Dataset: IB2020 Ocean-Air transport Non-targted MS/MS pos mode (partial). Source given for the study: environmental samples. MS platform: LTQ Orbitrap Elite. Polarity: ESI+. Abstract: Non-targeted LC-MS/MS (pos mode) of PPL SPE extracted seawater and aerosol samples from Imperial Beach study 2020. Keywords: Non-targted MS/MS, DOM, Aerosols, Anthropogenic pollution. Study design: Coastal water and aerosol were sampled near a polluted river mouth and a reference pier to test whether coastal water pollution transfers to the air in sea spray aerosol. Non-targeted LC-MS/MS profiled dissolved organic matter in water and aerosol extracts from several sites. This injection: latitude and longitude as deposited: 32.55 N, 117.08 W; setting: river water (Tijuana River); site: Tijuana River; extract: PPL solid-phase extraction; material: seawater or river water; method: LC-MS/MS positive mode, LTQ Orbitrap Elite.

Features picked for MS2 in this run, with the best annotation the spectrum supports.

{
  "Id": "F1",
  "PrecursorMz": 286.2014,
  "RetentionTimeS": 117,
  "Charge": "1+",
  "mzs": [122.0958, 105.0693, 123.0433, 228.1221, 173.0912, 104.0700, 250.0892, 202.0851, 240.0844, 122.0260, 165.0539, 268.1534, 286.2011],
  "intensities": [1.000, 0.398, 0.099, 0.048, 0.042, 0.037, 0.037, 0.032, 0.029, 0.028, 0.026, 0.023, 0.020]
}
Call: Composition C15H28NO4+; not identified further.
Peak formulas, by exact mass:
  105.0693: C8H9+
  122.0958: C8H12N+
  123.0433: C7H7O2+
  228.1221: C11H18NO4+ loss of C4H10
  286.2011: C15H28NO4+ (precursor)

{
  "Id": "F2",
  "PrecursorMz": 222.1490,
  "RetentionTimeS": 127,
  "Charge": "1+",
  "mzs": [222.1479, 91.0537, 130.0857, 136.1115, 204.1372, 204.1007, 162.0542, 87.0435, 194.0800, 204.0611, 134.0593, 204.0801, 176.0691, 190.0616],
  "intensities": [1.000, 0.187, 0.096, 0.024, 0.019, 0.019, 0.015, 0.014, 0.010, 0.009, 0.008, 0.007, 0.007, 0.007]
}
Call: Composition C13H20NO2+; not identified further.
Peak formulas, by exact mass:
  87.0435: C4H7O2+
  91.0537: C7H7+
  130.0857: C6H12NO2+ loss of C7H8
  134.0593: C8H8NO+ loss of C5H12O
  136.1115: C9H14N+ loss of C4H6O2
  204.1372: C13H18NO+ loss of H2O
  222.1479: C13H20NO2+ (precursor)

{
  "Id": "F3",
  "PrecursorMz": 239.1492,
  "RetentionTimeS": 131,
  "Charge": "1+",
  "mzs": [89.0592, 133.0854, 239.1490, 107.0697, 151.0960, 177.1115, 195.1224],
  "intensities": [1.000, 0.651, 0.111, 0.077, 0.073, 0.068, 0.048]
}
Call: Composition C10H23O6+; not identified further. Possibly formed in the source.
Peak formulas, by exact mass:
  89.0592: C4H9O2+
  107.0697: C4H11O3+
  133.0854: C6H13O3+
  151.0960: C6H15O4+ loss of C4H8O2
  177.1115: C8H17O4+ loss of C2H6O2
  195.1224: C8H19O5+ loss of C2H4O
  239.1490: C10H23O6+ (precursor)
